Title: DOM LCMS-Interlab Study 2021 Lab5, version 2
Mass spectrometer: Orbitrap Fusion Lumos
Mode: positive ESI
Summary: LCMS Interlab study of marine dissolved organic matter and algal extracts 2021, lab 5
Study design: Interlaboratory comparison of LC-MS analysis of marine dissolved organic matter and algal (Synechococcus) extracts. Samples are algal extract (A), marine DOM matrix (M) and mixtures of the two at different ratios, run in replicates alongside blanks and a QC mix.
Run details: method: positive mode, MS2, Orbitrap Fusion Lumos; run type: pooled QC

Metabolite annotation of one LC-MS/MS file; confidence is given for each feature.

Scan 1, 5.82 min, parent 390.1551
73.9190 2
86.0596 2
90.9764 3
92.0492 8 C6H6N+
107.8582 2
108.0443 6 C6H6NO+
114.0547 33 C5H8NO2+
134.9449 2
137.0595 100 C8H9O2+
156.0111 23
201.0114 3
209.0806 24 C11H13O4+
220.7453 2
227.0939 14 C14H13NO2+•
235.0534 60
236.0561 3
237.0754 65 C12H13O5+
254.1024 21 C12H16NO5+
ID: Best ion formula, uncertain: C20H24NO7+. Estimated probability 0.65.

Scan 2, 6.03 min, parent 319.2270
59.0491 13 C3H7O+
81.0698 8 C6H9+
93.0698 6 C7H9+
95.0854 19 C7H11+
107.0855 12 C8H11+
109.1012 33 C8H13+
119.0855 9 C9H11+
121.1011 32 C9H13+
123.1168 11 C9H15+
125.0961 7 C8H13O+
133.1012 11 C10H13+
135.1168 14 C10H15+
139.1117 14 C9H15O+
145.1012 8 C11H13+
147.1168 17 C11H15+
149.1325 12 C11H17+
159.1169 10 C12H15+
165.1274 18 C11H17O+
173.1324 8 C13H17+
177.1273 7 C12H17O+
191.1430 13 C13H19O+
199.1481 8 C15H19+
255.2107 61 C19H27+ loss of CH2O2 + H2O
259.2056 6 C18H27O+ loss of C2H4O2
273.2212 82 C19H29O+ loss of CH2O2
283.2056 18 C20H27O+ loss of 2 H2O
301.2160 47 C20H29O2+ loss of H2O
319.2265 100 C20H31O3+ precursor
ID: Composition C20H31O3+; not identified further. Likely class: Prenol lipids. Estimated probability 1.00.

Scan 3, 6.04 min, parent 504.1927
69.0334 4
73.0283 1
81.0333 1
85.0283 78 C4H5O2+
87.0439 1
91.0388 6 C3H7O3+
97.0283 20 C5H5O2+
99.0439 3
109.0283 6 C6H5O2+
127.0389 41 C6H7O3+
145.0495 100 C6H9O4+
163.0600 16 C6H11O5+
271.0809 2
289.0914 3
325.1124 23 C12H21O10+
ID: Ion C18H34NO15+, likely [M+NH4]+ of C18H30O15; structure open. Estimated probability 0.99.

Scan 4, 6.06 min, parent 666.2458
85.0282 74 C4H5O2+
91.0388 5 C3H7O3+
97.0282 16 C5H5O2+
99.0438 3
109.0283 5 C6H5O2+
127.0388 38 C6H7O3+
145.0494 100 C6H9O4+
163.0600 13 C6H11O5+
271.0810 2
289.0916 4 C12H17O8+
325.1127 47 C12H21O10+
ID: Ion C24H44NO20+, likely [M+NH4]+ of C24H40O20; structure open. Estimated probability 0.99.
Structure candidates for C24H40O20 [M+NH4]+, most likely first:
  Cyclotetraglucose, OCC1OC2OCC3OC(OC4C(O)C(CO)OC(OCC5OC(OC(C1O)C2O)C(O)C(O)C5O)C4O)C(O)C(O)C3O (0.07)
  OC1C2COC3OC(COC4OC(COC5OC(COC(O2)C(O)C1O)C(O)C(O)C5O)C(O)C(O)C4O)C(O)C(O)C3O (0.05)
  other (0.88)

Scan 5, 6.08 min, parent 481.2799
69.0332 4 C4H5O+
99.0438 3 C5H7O2+
121.1009 3 C9H13+
255.2106 4 C19H27+
273.2212 6 C19H29O+
283.2054 3 C20H27O+
301.2160 5 C20H29O2+
313.2160 3 C21H29O2+
319.2267 27 C20H31O3+
329.2115 3 C21H29O3+
339.2320 3 C23H31O2+
347.2216 23 C21H31O4+
351.2318 13 C24H31O2+
359.2216 13 C22H31O4+
361.2374 8 C22H33O4+
363.2315 5 C25H31O2+
367.2263 3 C24H31O3+
377.2322 5 C22H33O5+
379.2268 4 C25H31O3+
381.2426 3 C25H33O3+
385.2372 22 C24H33O4+ loss of C2H8O4
397.2374 38 C25H33O4+ loss of CH8O4
409.2373 10 C26H33O4+ loss of H8O4
415.2480 33 C25H35O5+ loss of CH6O3
427.2480 55 C26H35O5+ loss of 3 H2O
445.2585 8 C26H37O6+ loss of 2 H2O
463.2692 13 C26H39O7+ loss of H2O
481.2797 100 C26H41O8+ precursor
ID: Best ion formula, uncertain: C26H41O8+. Estimated probability 0.81.

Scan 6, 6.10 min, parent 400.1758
137.0598 100 C8H9O2+
169.0647 2
187.0753 4 C12H11O2+
188.0831 1
197.0596 2
201.0909 21 C13H13O2+
219.1015 4
229.0858 2
246.1125 64 C14H16NO3+
247.0963 40 C14H15O4+
264.1230 5 C14H18NO4+
ID: Ion C22H26NO6+, likely [M+H]+ of C22H25NO6; structure open. Estimated probability 0.89.

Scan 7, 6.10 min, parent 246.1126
79.0539 1
84.0441 5 C4H6NO+
128.0618 1
137.0595 3
141.0696 19 C11H9+
143.0853 2
161.0595 1
162.0674 1
169.0646 39 C12H9O+ loss of C2H7NO2
170.0723 1
171.0802 6 C12H11O+ loss of C2H5NO2
172.0753 1
175.0752 2
186.0672 4
187.0751 16 C12H11O2+ loss of C2H5NO
188.0829 3
196.0755 2
197.0595 7 C13H9O2+ loss of CH7NO
201.0908 100 C13H13O2+ loss of CH3NO
203.1064 2
228.1015 3
229.0856 5 C14H13O3+ loss of NH3
246.1122 40 C14H16NO3+ precursor
ID: Composition C14H16NO3+; not identified further. Estimated probability 1.00.

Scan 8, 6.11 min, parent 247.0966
117.0698 2
124.0869 2
128.0621 2
131.0855 2
137.0597 13 C8H9O2+
141.0698 19 C11H9+
142.0732 3
145.0648 4 C10H9O+
155.0492 2
156.0570 4
159.0804 3
169.0648 34 C12H9O+ loss of C2H6O3
170.0682 8
171.0804 2
172.0519 3
173.0597 17 C11H9O2+ loss of C3H6O2
175.0753 3 C11H11O2+ loss of C3H4O2
186.0676 5
187.0753 46 C12H11O2+ loss of C2H4O2
188.0831 28 C12H12O2+•
197.0597 6 C13H9O2+ loss of CH6O2
198.0630 1
201.0910 75 C13H13O2+ loss of CH2O2
202.0944 23
215.0703 6 C13H11O3+ loss of CH4O
219.1015 5 C13H15O3+ loss of CO
229.0857 2
247.0964 100 C14H15O4+ precursor
ID: Composition C14H15O4+; not identified further. Estimated probability 1.00.

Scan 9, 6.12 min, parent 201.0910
55.9343 10
56.9347 4
72.9368 2
90.9475 4
113.9638 3
114.9479 3
114.9713 17
115.0541 6 C9H7+ loss of C4H6O2
115.9717 7
115.9751 4
115.9791 2
131.9741 8
132.9586 4
135.9452 6
141.0697 84 C11H9+ loss of C2H4O2
149.9846 2
153.9557 4
155.9745 5
158.0725 9 C11H10O+•
158.9616 2
159.9632 2
168.0569 2
169.0647 69 C12H9O+ loss of CH4O
170.0727 5
177.9562 5
183.0802 2
186.0674 14 C12H10O2+•
201.0909 100 C13H13O2+ precursor
ID: Ion C13H13O2+, likely [M+H]+ of C13H12O2; structure open. Estimated probability 0.97.

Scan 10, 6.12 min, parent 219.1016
67.0540 15 C5H7+
77.0851 3
91.0539 4 C7H7+
95.0488 10 C6H7O+
103.0540 4 C8H7+
109.0645 4 C7H9O+
114.9713 5
117.0695 15 C9H9+
131.0490 10 C9H7O+ loss of C4H8O2
131.0853 10 C10H11+ loss of C3H4O3
137.0595 76 C8H9O2+ loss of C5H6O
141.0696 19 C11H9+ loss of C2H6O3
143.0490 6 C10H7O+ loss of C3H8O2
145.0645 14 C10H9O+ loss of C3H6O2
151.0386 4 C8H7O3+ loss of C5H8
159.0803 27 C11H11O+ loss of C2H4O2
163.0750 6 C10H11O2+ loss of C3H4O
169.0646 27 C12H9O+ loss of CH6O2
173.0961 4 C12H13O+ loss of CH2O2
175.0752 11 C11H11O2+ loss of C2H4O
177.0905 6 C11H13O2+ loss of C2H2O
177.9746 3
186.0679 4
187.0753 14 C12H11O2+ loss of CH4O
191.1064 19 C12H15O2+ loss of CO
201.0908 49 C13H13O2+ loss of H2O
203.1430 14
219.1014 100 C13H15O3+ precursor
ID: Composition C13H15O3+; not identified further. Likely class: Phenols. Estimated probability 1.00.

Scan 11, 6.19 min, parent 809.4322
108.0568 1
118.9933 1
176.2194 1
189.1634 2
211.7860 1
217.1583 2
221.9803 2
235.2009 2
240.0596 1
357.2419 3
357.3802 2
389.3223 2
407.3285 3
431.8548 2
435.3261 3
453.3357 100 C30H45O3+
471.3465 3
485.2920 2
564.2654 2
615.3881 8 C36H55O8+
647.3782 10 C36H55O10+
785.8931 2
809.4299 13 C42H65O15+ precursor
ID: Ion C42H65O15+, likely [M+H]+ of C42H64O15; structure open. Estimated probability 0.98.
Structure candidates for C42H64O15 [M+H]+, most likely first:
  CC1(C(=O)O)CCC2(C)CCC3(C)C(=CC(=O)C4C5(C)CCC(OC6OC(CO)C(O)C(O)C6OC6OC(C(=O)O)C(O)C(O)C6O)C(C)(C)C5CCC43C)C2C1 (0.11)
  CC1(C(=O)O)CCC2(C)CCC3(C)C(=CC(=O)C4C5(C)CCC(OC6OC(C(=O)O)C(O)C(O)C6OC6OC(CO)C(O)C(O)C6O)C(C)(C)C5CCC43C)C2C1 (0.06)
  CC1(C(=O)OC2OC(CO)C(O)C(O)C2O)CCC2(C)CCC3(C)C(=CC(=O)C4C5(C)CCC(OC6OC(C(=O)O)C(O)C(O)C6O)C(C)(C)C5CCC43C)C2C1 (in silico) (0.05)
  other (0.78)

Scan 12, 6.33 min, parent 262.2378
56.0494 7 C3H6N+
57.0698 4 C4H9+
57.0712 1
58.0650 5 C3H8N+
60.0442 1
71.0853 2 C5H11+
74.0597 8 C3H8NO+
85.1010 1
88.0754 12 C4H10NO+
88.9509 1
118.0860 4 C5H12NO2+
122.0810 7 C4H12NO3+
205.1556 1
214.2163 49 C13H28NO+ loss of CH4O2
220.0777 1
240.1921 1
244.2268 2 C14H30NO2+ loss of H2O
262.2375 100 C14H32NO3+ precursor
ID: Composition C14H32NO3+; not identified further. Estimated probability 0.98.

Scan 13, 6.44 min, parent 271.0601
79.8952 1
113.0592 1
184.0516 1
187.0749 2 C12H11O2+ loss of C3O3
200.0465 9 C12H8O3+•
215.0697 3 C13H11O3+ loss of C2O2
228.0414 19 C13H8O4+•
242.0572 1
243.0650 18 C14H11O4+ loss of CO
247.8708 1
256.0362 10 C14H8O5+•
271.0598 100 C15H11O5+ precursor
ID: Composition C15H11O5+; not identified further. Estimated probability 1.00.

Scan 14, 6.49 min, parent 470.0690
85.0283 1
92.0495 1
101.0168 1
108.0443 2
115.0322 1
127.0389 20 C6H7O3+
155.0338 34 C7H7O4+
156.0114 38 C6H6NO2S+
173.0443 4
183.0287 16
190.0434 2
201.0392 10
215.0549 2
233.0658 1
256.0208 100
270.0364 5 C10H12N3O2S2+
380.7383 2
438.0419 2
451.3211 1
ID: Ion C18H20N3O8S2+, likely [M+H]+ of C18H19N3O8S2; structure open. Estimated probability 0.91.

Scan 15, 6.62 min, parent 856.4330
117.9830 3
181.1103 4
231.9560 4 C2H2NO12+
239.8959 4
293.9940 4
325.8680 4
373.4329 5
408.3713 4
420.8537 4
427.7556 4
468.9995 4
469.3316 100 C30H45O4+
482.6536 4
487.3432 6
507.9536 4
643.9379 4
ID: Ion C42H66NO17+, likely [M+NH4]+ of C42H62O17; structure open. Estimated probability 0.99.
Structure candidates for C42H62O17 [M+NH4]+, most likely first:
  CC12CCC3(C)C(=CC(=O)C4C5(C)CCC(OC6OC(C(=O)O)C(O)C(O)C6OC6OC(C(=O)O)C(O)C(O)C6O)C(C)(C)C5CCC43C)C1CC(C)(C(=O)O)C(O)C2 (0.12)
  CC12CCC(C)(C(=O)O)C(O)C1C1=CC(=O)C3C4(C)CCC(OC5OC(C(=O)O)C(O)C(O)C5OC5OC(C(=O)O)C(O)C(O)C5O)C(C)(C)C4CCC3(C)C1(C)CC2 (0.03)
  other (0.85)

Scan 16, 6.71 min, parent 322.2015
81.0696 1
109.1010 2
123.1166 15 C9H15+
133.1010 2
137.0596 100 C8H9O2+
151.1117 5 C10H15O+
169.1222 5 C10H17O2+
186.1488 15 C10H20NO2+
187.1328 7 C10H19O3+
ID: Ion C18H28NO4+, likely [M+H]+ of C18H27NO4; structure open. Estimated probability 0.97.
Structure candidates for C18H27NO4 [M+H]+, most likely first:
  COc1cc(CNC(=O)CCCCC=CC(C)CO)ccc1O (0.08)
  COc1cc(CNC(=O)CCCCCCCC(C)=O)ccc1O (in silico) (0.07)
  COc1cc(CNC(=O)CCCCC2OC2C(C)C)ccc1O (0.05)
  other (0.80)

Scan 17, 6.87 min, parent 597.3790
89.0595 6
95.0853 4 C7H11+
107.0853 3 C8H11+
109.0282 2 C6H5O2+
121.1005 4 C9H13+
123.1166 2 C9H15+
149.1324 3 C11H17+
175.1483 4 C13H19+
177.7915 2
189.1633 8 C14H21+
199.1486 3 C15H19+
217.1585 5 C15H21O+
250.2978 3
302.0077 2
313.6896 2
389.3199 5 C29H41+
407.3310 13 C29H43O+
453.3354 5 C30H45O3+
546.6765 2
579.3665 12 C36H51O6+ loss of H2O
597.3781 100 C36H53O7+ precursor
ID: Best ion formula, uncertain: C36H53O7+. Estimated probability 0.68.

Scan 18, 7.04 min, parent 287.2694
60.9705 5
83.1061 5
84.9595 5
117.9594 6
118.9673 7
212.8792 5
225.8863 5
226.2163 100 C14H28NO+ loss of C2H7NO
235.8954 14
240.8730 6
263.8896 6
270.2422 15 C16H32NO2+ loss of NH3
287.2693 24 C16H35N2O2+ precursor
ID: Ion C16H35N2O2+, likely [M+H]+ of C16H34N2O2; structure open. Estimated probability 0.97.
Structure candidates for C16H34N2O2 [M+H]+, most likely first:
  N-[2-(2-hydroxyethylamino)ethyl]dodecanamide, CCCCCCCCCCCC(=O)NCCNCCO (0.20)
  other (0.80)

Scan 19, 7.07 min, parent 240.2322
55.0541 26 C4H7+
57.0698 13 C4H9+
60.0442 26 C2H6NO+
69.0696 57 C5H9+
70.9028 4
71.0853 7 C5H11+
83.0853 22 C6H11+
85.1009 22 C6H13+
97.1010 33 C7H13+
100.1119 6 C6H14N+
111.1167 19 C8H15+
114.1278 4 C7H16N+
115.0944 4
125.1320 6 C9H17+
133.0760 7
181.1943 7 C13H25+ loss of C2H5NO
198.2215 90 C13H28N+ loss of C2H2O
204.1743 4
240.2320 100 C15H30NO+ precursor
ID: Composition C15H30NO+; not identified further. Estimated probability 1.00.

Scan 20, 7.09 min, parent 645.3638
95.0850 4 C7H11+
107.0851 2
109.1007 3
119.0852 3
121.1006 4
133.1006 4 C10H13+
135.1163 2
141.0177 6 C6H5O4+
147.1164 4
173.1320 3
175.1476 5 C13H19+
187.1476 4
189.1632 5 C14H21+
215.1425 6 C15H19O+
217.1582 3
235.1685 3
343.2263 3
357.2421 6 C23H33O3+
393.3148 3
405.3145 5 C29H41O+
409.2729 3
433.3097 6 C30H41O2+
439.3203 10 C29H43O3+
451.3203 100 C30H43O3+
469.3308 81 C30H45O4+
609.3415 3
627.3519 16 C36H51O9+ loss of H2O
645.3628 80 C36H53O10+ precursor
ID: Composition C36H53O10+; not identified further. Estimated probability 1.00.

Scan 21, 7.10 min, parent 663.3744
95.0851 2
119.0851 2
121.1008 2
133.1006 2
135.1164 2
141.0178 9 C6H5O4+
147.1163 2
173.1323 2
175.1475 5 C13H19+
187.1476 3
189.1633 3
205.1578 2
215.1427 2
217.1583 3
233.1529 2
235.1686 3
263.1636 2
317.2108 2
405.3144 4 C29H41O+
423.3249 3
433.3102 3
439.3199 8 C29H43O3+
451.3200 31 C30H43O3+
469.3304 100 C30H45O4+
487.3410 14 C30H47O5+
627.3516 3
645.3615 4 C36H53O10+ loss of H2O
663.3729 54 C36H55O11+ precursor
ID: Ion C36H55O11+, likely [M+H]+ of C36H54O11; structure open. Estimated probability 0.96.
Structure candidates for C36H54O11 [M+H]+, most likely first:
  CC1(C(=O)O)CCC2(C)CCC3(C)C(=CC(=O)C4C5(C)CCC(OC6OC(C(=O)O)C(O)C(O)C6O)C(C)(CO)C5CCC43C)C2C1 (in silico) (0.16)
  other (0.84)

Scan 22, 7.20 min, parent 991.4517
101.8831 5
124.0156 9
126.0189 5
131.9594 6
198.0983 7
233.1279 8
253.0679 9 C10H14NaO6+
345.0784 16 C12H18NaO10+
465.5197 8
493.3287 70 C30H46NaO4+
521.1119 32
593.3637 8 C31H54NaO9+
669.3616 88
803.9529 9
870.9850 11
991.4510 100 C48H72NaO20+ precursor
ID: Ion C48H72NaO20+, likely [M+Na]+ of C48H72O20; structure open. Estimated probability 0.98.
